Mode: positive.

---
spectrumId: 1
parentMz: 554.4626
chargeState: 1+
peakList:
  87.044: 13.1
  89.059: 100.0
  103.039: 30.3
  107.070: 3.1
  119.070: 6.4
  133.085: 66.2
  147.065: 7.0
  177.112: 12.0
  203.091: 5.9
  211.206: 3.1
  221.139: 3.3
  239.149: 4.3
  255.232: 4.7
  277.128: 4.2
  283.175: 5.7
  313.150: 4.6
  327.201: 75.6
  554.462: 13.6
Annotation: Likely formula C29H60O8 ([M+NH4]+, ion C29H64NO8+). (p = 0.95). Eluted at 11.2 min.
Peaks:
- 554.462: C29H64NO8+ precursor
- 327.201: C14H31O8+
- 283.175: C12H27O7+
- 255.232: C16H31O2+
- 239.149: C10H23O6+
- 203.091: C9H15O5+
- 147.065: C6H11O4+
- 119.070: C5H11O3+
- 103.039: C4H7O3+
- 87.044: C4H7O2+
Candidates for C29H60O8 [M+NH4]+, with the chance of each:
- CCCCCCCCCCCCCCCOCCOCCOCCOCCOCCOCCOCCO (0.24)
- CCCCCCCCCCCCCC(C)OCCOCCOCCOCCOCCOCCOCCO (in silico) (0.06)
- something else (0.70)

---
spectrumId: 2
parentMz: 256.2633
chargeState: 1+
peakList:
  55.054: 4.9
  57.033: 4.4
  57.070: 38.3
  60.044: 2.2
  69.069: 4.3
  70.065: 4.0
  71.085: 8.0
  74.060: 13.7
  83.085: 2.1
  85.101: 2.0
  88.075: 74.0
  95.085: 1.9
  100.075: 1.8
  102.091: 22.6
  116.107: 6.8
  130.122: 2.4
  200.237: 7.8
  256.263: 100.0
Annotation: C16H33NO, seen as [M+H]+. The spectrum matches Palmitamide, CCCCCCCCCCCCCCCC(N)=O (MSI level 2). Shorthand FA 16:0 amide. Chain, branch and double-bond positions are not determined. Eluted at 11.2 min.
Peaks:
- 256.263: C16H34NO+ precursor
- 130.122: C7H16NO+ loss of C9H18
- 116.107: C6H14NO+ loss of C10H20
- 102.091: C5H12NO+ loss of C11H22
- 100.075: C5H10NO+ loss of C11H24
- 95.085: C7H11+ loss of C9H23NO
- 88.075: C4H10NO+ loss of C12H24
- 85.101: C6H13+ loss of C10H21NO
- 83.085: C6H11+ loss of C10H23NO
- 74.060: C3H8NO+ loss of C13H26
- 71.085: C5H11+ loss of C11H23NO
- 69.069: C5H9+ loss of C11H25NO
- 57.070: C4H9+ loss of C12H25NO
- 55.054: C4H7+

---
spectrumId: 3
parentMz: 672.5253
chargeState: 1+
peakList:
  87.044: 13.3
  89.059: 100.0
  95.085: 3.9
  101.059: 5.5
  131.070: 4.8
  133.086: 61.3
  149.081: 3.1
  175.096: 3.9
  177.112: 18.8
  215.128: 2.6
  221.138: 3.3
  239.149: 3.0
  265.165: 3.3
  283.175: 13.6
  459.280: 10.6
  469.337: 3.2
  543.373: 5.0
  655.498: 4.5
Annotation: Likely formula C34H70O11 ([M+NH4]+, ion C34H74NO11+). Likely class: Organooxygen compounds. (p = 0.91). Eluted at 11.2 min.
Peaks:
- 655.498: C34H71O11+ loss of NH3
- 543.373: C26H55O11+ loss of C8H19N
- 459.280: C20H43O11+
- 283.175: C12H27O7+
- 177.112: C8H17O4+
- 133.086: C6H13O3+
- 131.070: C6H11O3+
- 101.059: C5H9O2+
- 89.059: C4H9O2+
- 87.044: C4H7O2+
Candidates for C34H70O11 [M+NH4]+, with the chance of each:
- CCCCCCCCCCCCCCOCCOCCOCCOCCOCCOCCOCCOCCOCCOCCO (0.28)
- CCCCCCCCCCCCC(C)OCCOCCOCCOCCOCCOCCOCCOCCOCCOCCO (in silico) (0.05)
- something else (0.67)

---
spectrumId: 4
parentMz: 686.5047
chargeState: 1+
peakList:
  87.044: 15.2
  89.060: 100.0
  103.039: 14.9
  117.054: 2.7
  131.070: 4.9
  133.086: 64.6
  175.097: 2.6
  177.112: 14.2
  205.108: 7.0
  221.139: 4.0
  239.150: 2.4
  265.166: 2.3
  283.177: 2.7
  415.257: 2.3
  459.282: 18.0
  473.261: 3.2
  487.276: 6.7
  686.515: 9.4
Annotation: Likely formula C34H68O12 ([M+NH4]+, ion C34H72NO12+). (p = 0.98). Eluted at 11.3 min.
Peaks:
- 487.276: C21H43O12+ loss of C13H29N
- 221.139: C10H21O5+
- 205.108: C9H17O5+
- 177.112: C8H17O4+
- 133.086: C6H13O3+
- 131.070: C6H11O3+
- 103.039: C4H7O3+
- 89.060: C4H9O2+
- 87.044: C4H7O2+
Candidates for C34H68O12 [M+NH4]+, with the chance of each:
- CCCCCCCCCCCCCC(=O)OCCOCCOCCOCCOCCOCCOCCOCCOCCOCCO (0.48)
- CCCCCCCCCCCCCCOCCOCCOCCOCCOCCOCCOCCOCCOCCOCC(=O)O (0.03)
- something else (0.49)

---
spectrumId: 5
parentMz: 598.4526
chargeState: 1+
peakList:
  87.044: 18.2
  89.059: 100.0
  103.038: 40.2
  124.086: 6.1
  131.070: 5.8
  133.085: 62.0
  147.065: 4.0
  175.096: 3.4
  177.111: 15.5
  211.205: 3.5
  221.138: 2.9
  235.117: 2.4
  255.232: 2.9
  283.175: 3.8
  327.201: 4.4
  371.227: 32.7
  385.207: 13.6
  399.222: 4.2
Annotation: Likely formula C30H60O10 ([M+NH4]+, ion C30H64NO10+). (p = 0.98). Eluted at 11.3 min.
Peaks:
- 399.222: C17H35O10+ loss of C13H29N
- 385.207: C16H33O10+
- 371.227: C16H35O9+
- 327.201: C14H31O8+
- 177.111: C8H17O4+
- 147.065: C6H11O4+
- 133.085: C6H13O3+
- 131.070: C6H11O3+
- 103.038: C4H7O3+
- 89.059: C4H9O2+
- 87.044: C4H7O2+

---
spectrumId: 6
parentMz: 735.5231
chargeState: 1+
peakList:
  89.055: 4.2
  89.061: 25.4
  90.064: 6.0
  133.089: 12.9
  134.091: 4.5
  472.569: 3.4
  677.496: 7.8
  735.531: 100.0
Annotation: Not annotated. Eluted at 11.3 min.

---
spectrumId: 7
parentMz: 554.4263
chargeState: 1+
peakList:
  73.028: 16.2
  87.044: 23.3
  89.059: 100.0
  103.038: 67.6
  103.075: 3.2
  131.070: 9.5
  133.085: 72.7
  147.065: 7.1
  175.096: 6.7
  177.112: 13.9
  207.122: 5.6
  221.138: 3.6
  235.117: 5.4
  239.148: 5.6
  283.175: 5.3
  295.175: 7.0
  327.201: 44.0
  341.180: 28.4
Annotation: Likely formula C28H56O9 ([M+NH4]+, ion C28H60NO9+). (p = 0.95). Eluted at 11.3 min.
Peaks:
- 341.180: C14H29O9+
- 327.201: C14H31O8+
- 295.175: C13H27O7+
- 283.175: C12H27O7+
- 239.148: C10H23O6+
- 235.117: C10H19O6+
- 207.122: C9H19O5+
- 177.112: C8H17O4+
- 175.096: C8H15O4+
- 147.065: C6H11O4+
- 133.085: C6H13O3+
- 131.070: C6H11O3+
- 103.038: C4H7O3+
- 89.059: C4H9O2+
- 87.044: C4H7O2+
- 73.028: C3H5O2+

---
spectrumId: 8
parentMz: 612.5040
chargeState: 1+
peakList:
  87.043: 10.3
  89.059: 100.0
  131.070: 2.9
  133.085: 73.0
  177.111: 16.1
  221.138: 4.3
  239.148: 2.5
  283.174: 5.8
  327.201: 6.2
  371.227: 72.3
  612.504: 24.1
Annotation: Likely formula C32H66O9 ([M+NH4]+, ion C32H70NO9+). (p = 0.95). Eluted at 11.3 min.
Peaks:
- 612.504: C32H70NO9+ precursor
- 371.227: C16H35O9+
- 327.201: C14H31O8+
- 283.174: C12H27O7+
- 87.043: C4H7O2+
Candidates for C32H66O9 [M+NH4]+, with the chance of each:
- CCCCCCCCCCCCCCCCOCCOCCOCCOCCOCCOCCOCCOCCO (0.49)
- CCCCCCCCCCCCCCC(C)OCCOCCOCCOCCOCCOCCOCCOCCO (in silico) (0.03)
- something else (0.48)

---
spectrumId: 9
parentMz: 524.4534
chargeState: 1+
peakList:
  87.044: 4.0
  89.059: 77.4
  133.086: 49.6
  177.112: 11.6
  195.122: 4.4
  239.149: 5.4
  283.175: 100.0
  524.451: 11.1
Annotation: Likely formula C28H58O7 ([M+NH4]+, ion C28H62NO7+). (p = 0.94). Eluted at 11.3 min.
Peaks:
- 524.451: C28H62NO7+ precursor
- 283.175: C12H27O7+
- 239.149: C10H23O6+
- 195.122: C8H19O5+
- 87.044: C4H7O2+
Candidates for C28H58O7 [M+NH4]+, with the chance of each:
- CCCCCCCCCCCCCCCCOCCOCCOCCOCCOCCOCCO (0.45)
- CCCCCCCCCCCCCCC(C)OCCOCCOCCOCCOCCOCCO (in silico) (0.04)
- something else (0.51)

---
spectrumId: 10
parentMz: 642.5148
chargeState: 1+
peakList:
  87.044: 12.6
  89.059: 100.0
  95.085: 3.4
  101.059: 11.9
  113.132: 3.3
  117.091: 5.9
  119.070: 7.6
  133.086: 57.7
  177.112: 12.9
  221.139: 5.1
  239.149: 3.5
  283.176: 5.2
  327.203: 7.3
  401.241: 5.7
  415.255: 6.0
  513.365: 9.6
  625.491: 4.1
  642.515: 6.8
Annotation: Likely formula C33H68O10 ([M+NH4]+, ion C33H72NO10+). (p = 0.82). Eluted at 11.4 min.
Peaks:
- 642.515: C33H72NO10+ precursor
- 221.139: C10H21O5+
- 177.112: C8H17O4+
- 133.086: C6H13O3+
- 119.070: C5H11O3+
- 117.091: C6H13O2+
- 101.059: C5H9O2+
- 89.059: C4H9O2+
- 87.044: C4H7O2+

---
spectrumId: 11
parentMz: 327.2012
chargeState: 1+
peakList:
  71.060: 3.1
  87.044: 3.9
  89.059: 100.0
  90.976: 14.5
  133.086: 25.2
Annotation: [M+H]+ of C14H30O8: heptaethylene glycol, OCCOCCOCCOCCOCCOCCOCCO. (p = 0.96). Eluted at 11.4 min.
Peaks:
- 133.086: C6H13O3+ from *CCOCCOCCO
- 89.059: C4H9O2+ from *CCOCCO
Candidates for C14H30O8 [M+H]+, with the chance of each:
- heptaethylene glycol, OCCOCCOCCOCCOCCOCCOCCO (0.96)
- something else (0.04)

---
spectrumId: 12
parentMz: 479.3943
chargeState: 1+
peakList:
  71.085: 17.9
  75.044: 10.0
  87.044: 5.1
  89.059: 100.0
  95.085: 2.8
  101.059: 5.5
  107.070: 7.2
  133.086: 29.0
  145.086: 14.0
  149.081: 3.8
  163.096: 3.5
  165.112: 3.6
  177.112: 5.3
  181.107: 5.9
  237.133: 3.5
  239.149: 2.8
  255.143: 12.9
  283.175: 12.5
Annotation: Likely formula C26H54O7 ([M+H]+, ion C26H55O7+). (p = 0.93). Eluted at 11.4 min.
Peaks:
- 283.175: C12H27O7+ loss of C14H28
- 255.143: C10H23O7+
- 181.107: C7H17O5+
- 145.086: C7H13O3+
- 107.070: C4H11O3+
- 101.059: C5H9O2+
- 87.044: C4H7O2+
- 75.044: C3H7O2+
- 71.085: C5H11+
Candidates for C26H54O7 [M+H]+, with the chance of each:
- 3,6,9,12,15,18-Hexaoxadotriacontan-1-ol, CCCCCCCCCCCCCCOCCOCCOCCOCCOCCOCCO (0.29)
- CCCCCCCCCCCCC(C)OCCOCCOCCOCCOCCOCCO (in silico) (0.05)
- something else (0.66)

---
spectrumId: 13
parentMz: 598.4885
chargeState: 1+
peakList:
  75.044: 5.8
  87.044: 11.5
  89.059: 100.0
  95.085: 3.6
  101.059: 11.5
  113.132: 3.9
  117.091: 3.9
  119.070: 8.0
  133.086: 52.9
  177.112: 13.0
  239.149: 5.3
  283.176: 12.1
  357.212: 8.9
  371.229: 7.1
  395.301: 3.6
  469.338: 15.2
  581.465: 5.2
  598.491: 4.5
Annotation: Likely formula C31H64O9 ([M+NH4]+, ion C31H68NO9+). (p = 0.94). Eluted at 11.4 min.
Peaks:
- 598.491: C31H68NO9+ precursor
- 469.338: C23H49O9+ loss of C8H19N
- 357.212: C15H33O9+
- 239.149: C10H23O6+
- 119.070: C5H11O3+
- 101.059: C5H9O2+
- 87.044: C4H7O2+
- 75.044: C3H7O2+

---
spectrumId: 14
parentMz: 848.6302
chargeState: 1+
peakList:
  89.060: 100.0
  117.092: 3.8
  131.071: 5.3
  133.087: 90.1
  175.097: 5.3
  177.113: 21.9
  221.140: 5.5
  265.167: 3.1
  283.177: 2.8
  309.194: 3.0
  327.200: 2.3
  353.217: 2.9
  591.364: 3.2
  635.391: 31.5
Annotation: Unknown. Eluted at 11.5 min.

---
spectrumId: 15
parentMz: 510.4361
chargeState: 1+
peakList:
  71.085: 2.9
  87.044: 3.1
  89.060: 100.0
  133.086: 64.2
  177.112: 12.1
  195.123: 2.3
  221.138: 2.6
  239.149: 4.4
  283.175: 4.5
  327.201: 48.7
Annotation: Likely formula C27H56O7 ([M+NH4]+, ion C27H60NO7+). (p = 0.91). Eluted at 11.5 min.
Peaks:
- 283.175: C12H27O7+
- 239.149: C10H23O6+
Candidates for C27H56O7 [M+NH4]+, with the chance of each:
- CCCCCCCCCCCCCCCOCCOCCOCCOCCOCCOCCO (0.36)
- CCCCCCCCCCCCCC(C)OCCOCCOCCOCCOCCOCCO (in silico) (0.07)
- something else (0.57)

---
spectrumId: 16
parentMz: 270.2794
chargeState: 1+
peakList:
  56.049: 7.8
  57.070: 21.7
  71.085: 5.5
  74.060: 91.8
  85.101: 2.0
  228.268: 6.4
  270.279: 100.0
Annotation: Likely formula C17H35NO ([M+H]+, ion C17H36NO+). (p = 0.94). Eluted at 11.5 min.
Peaks:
- 270.279: C17H36NO+ precursor
- 228.268: C15H34N+ loss of C2H2O
- 74.060: C3H8NO+ loss of C14H28
- 71.085: C5H11+ loss of C12H25NO
- 57.070: C4H9+
- 56.049: C3H6N+
Candidates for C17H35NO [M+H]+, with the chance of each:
- N-methyl-N-tetradecylacetamide, CCCCCCCCCCCCCCN(C)C(C)=O (0.46)
- something else (0.54)

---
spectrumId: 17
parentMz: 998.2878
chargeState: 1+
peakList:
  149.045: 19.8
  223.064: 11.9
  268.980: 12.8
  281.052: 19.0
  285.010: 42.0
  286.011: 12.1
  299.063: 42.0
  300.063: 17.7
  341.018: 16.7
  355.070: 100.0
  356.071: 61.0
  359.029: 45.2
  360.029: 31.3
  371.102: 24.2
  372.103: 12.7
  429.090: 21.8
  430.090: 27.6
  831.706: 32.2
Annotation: No annotation. Eluted at 11.5 min.

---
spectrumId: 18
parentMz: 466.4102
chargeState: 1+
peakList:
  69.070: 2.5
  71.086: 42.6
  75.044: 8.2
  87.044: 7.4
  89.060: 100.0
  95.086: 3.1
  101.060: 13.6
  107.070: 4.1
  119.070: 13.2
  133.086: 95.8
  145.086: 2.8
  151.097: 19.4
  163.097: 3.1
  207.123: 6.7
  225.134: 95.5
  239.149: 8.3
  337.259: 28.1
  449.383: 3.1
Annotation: Likely formula C25H52O6 ([M+NH4]+, ion C25H56NO6+). (p = 0.94). Eluted at 11.5 min.
Peaks:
- 337.259: C17H37O6+ loss of C8H19N
- 239.149: C10H23O6+
- 225.134: C9H21O6+
- 207.123: C9H19O5+
- 151.097: C6H15O4+
- 119.070: C5H11O3+
- 107.070: C4H11O3+
- 101.060: C5H9O2+
- 87.044: C4H7O2+
- 75.044: C3H7O2+
- 71.086: C5H11+

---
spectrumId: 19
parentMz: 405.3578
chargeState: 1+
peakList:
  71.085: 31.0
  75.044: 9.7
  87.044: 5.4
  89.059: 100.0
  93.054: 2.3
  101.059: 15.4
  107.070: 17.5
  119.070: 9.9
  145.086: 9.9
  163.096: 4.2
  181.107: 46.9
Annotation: Likely formula C23H48O5 ([M+H]+, ion C23H49O5+). (p = 0.99). Eluted at 11.6 min.
Peaks:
- 181.107: C7H17O5+
- 163.096: C7H15O4+
- 145.086: C7H13O3+
- 119.070: C5H11O3+
- 107.070: C4H11O3+
- 101.059: C5H9O2+
- 87.044: C4H7O2+
- 75.044: C3H7O2+
- 71.085: C5H11+
Candidates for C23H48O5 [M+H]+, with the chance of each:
- CCCCCCCCCCCCCCCCOCC(O)COCCOCCO (in silico) (0.09)
- 3-(3-hexadecoxy-2-methoxypropoxy)propane-1,2-diol, CCCCCCCCCCCCCCCCOCC(COCC(O)CO)OC (0.03)
- 1-octoxy-3-[2-(2-octoxyethoxy)ethoxy]propan-2-ol, CCCCCCCCOCCOCCOCC(O)COCCCCCCCC (0.03)
- something else (0.85)

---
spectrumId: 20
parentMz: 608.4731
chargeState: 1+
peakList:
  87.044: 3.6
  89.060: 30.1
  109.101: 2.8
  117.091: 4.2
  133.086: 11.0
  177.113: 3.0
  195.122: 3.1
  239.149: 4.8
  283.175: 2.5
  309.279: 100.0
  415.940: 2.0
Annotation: Likely formula C32H62O9 ([M+NH4]+, ion C32H66NO9+). (p = 0.97). Eluted at 11.7 min.
Peaks:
- 309.279: C20H37O2+
- 239.149: C10H23O6+
- 117.091: C6H13O2+
Candidates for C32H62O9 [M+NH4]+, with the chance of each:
- CCCCCCCCC=CCCCCCCCC(=O)OCCOCCOCCOCCOCCOCCOCCO (in silico) (0.21)
- something else (0.79)

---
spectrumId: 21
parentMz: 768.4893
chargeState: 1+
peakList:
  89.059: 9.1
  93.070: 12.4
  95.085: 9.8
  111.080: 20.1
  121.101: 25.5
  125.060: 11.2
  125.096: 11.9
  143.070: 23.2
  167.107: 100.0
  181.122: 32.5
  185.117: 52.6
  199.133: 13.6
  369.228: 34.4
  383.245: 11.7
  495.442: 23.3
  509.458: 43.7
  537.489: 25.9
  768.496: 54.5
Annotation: Level 4: C41H70NO12+. Eluted at 11.7 min.
Peaks:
- 768.496: C41H70NO12+ precursor
- 537.489: C34H65O4+
- 509.458: C35H59NO+•
- 495.442: C34H57NO+•
- 383.245: C24H33NO3+•
- 199.133: C11H19O3+
- 185.117: C10H17O3+
- 181.122: C11H17O2+
- 167.107: C10H15O2+
- 143.070: C7H11O3+
- 125.096: C8H13O+
- 125.060: C7H9O2+
- 121.101: C9H13+
- 111.080: C7H11O+
- 95.085: C7H11+
- 93.070: C7H9+

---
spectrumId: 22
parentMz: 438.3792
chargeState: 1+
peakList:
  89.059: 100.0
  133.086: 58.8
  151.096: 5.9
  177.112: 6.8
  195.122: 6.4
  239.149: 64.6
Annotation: Likely formula C23H48O6 ([M+NH4]+, ion C23H52NO6+). (p = 0.90). Eluted at 11.7 min.
Peaks:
- 239.149: C10H23O6+ loss of C13H29N
- 195.122: C8H19O5+
- 151.096: C6H15O4+
Candidates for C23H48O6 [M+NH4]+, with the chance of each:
- 2-[2-[2-[2-(2-tridecoxyethoxy)ethoxy]ethoxy]ethoxy]ethanol, CCCCCCCCCCCCCOCCOCCOCCOCCOCCO (0.13)
- CCCCCCCCCCCC(C)OCCOCCOCCOCCOCCO (in silico) (0.08)
- CCCCCCCC(CCCCC)OCCOCCOCCOCCOCCO (0.03)
- something else (0.76)

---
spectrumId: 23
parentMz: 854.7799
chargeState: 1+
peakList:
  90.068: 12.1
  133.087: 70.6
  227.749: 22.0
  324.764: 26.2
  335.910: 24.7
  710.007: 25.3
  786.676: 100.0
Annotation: No confident match or formula. Eluted at 11.8 min.

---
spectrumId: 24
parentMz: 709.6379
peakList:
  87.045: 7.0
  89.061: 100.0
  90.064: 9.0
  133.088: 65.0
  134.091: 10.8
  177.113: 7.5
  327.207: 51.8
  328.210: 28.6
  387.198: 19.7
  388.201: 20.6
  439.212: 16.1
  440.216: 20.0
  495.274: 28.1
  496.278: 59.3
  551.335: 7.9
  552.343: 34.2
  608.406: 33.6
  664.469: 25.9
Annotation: Not annotated. Eluted at 11.8 min.

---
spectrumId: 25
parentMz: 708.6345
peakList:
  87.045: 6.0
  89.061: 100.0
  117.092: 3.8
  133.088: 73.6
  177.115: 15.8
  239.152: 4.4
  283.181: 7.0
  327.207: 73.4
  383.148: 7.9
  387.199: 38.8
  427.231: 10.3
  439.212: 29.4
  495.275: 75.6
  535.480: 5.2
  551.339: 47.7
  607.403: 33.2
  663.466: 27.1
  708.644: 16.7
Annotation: Unknown. Eluted at 11.8 min.

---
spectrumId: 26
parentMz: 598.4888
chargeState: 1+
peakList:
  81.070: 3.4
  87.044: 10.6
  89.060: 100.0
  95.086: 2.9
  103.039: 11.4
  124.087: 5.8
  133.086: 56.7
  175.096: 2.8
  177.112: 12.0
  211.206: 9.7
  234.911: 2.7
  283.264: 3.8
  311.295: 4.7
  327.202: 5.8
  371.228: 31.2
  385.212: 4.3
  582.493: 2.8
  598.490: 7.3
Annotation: Likely formula C31H64O9 ([M+NH4]+, ion C31H68NO9+). (p = 0.91). Eluted at 11.8 min.
Peaks:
- 598.490: C31H68NO9+ precursor
- 311.295: C20H39O2+
- 211.206: C14H27O+
- 103.039: C4H7O3+
- 87.044: C4H7O2+
Candidates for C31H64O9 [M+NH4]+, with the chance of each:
- CCCCCCCCCCCCCCCOCCOCCOCCOCCOCCOCCOCCOCCO (0.26)
- CCCCCCCCCCCCCC(C)OCCOCCOCCOCCOCCOCCOCCOCCO (in silico) (0.05)
- CC(C)CCCC(C)CCCC(C)CCOCCOCCOCCOCCOCCOCCOCCOCCO (0.04)
- something else (0.65)

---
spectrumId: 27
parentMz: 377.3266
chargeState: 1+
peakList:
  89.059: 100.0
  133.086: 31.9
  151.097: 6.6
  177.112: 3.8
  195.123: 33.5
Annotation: Likely formula C21H44O5 ([M+H]+, ion C21H45O5+). (p = 0.98). Eluted at 11.8 min.
Peaks:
- 195.123: C8H19O5+ loss of C13H26
- 151.097: C6H15O4+
Candidates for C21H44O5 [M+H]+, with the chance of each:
- 2-[2-[2-(2-tridecoxyethoxy)ethoxy]ethoxy]ethanol, CCCCCCCCCCCCCOCCOCCOCCOCCO (0.46)
- 2-[2-[2-[2-(11-methyldodecoxy)ethoxy]ethoxy]ethoxy]ethanol, CC(C)CCCCCCCCCCOCCOCCOCCOCCO (0.03)
- something else (0.51)

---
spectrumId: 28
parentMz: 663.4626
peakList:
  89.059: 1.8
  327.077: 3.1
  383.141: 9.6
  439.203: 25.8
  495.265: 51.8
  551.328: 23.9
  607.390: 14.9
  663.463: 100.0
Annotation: No annotation. Eluted at 11.8 min.

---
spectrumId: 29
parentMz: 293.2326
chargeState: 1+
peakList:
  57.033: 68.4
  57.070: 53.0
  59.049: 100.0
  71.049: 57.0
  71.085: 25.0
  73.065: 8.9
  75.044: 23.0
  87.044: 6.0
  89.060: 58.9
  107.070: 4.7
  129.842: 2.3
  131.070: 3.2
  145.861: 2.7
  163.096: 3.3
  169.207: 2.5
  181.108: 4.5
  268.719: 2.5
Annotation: Likely formula C15H32O5 ([M+H]+, ion C15H33O5+). (p = 0.99). Eluted at 11.9 min.
Peaks:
- 181.108: C7H17O5+ loss of C8H16
- 107.070: C4H11O3+ loss of C11H22O2
- 89.060: C4H9O2+
- 87.044: C4H7O2+
- 75.044: C3H7O2+
- 73.065: C4H9O+
- 71.085: C5H11+
- 71.049: C4H7O+
- 59.049: C3H7O+
- 57.070: C4H9+
- 57.033: C3H5O+

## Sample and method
Organism or sample type: Escherichia coli
Instrument: Orbitrap ID-X
Run details: extract: butanol; method: Orbitrap ID-X LC-MS/MS
Study: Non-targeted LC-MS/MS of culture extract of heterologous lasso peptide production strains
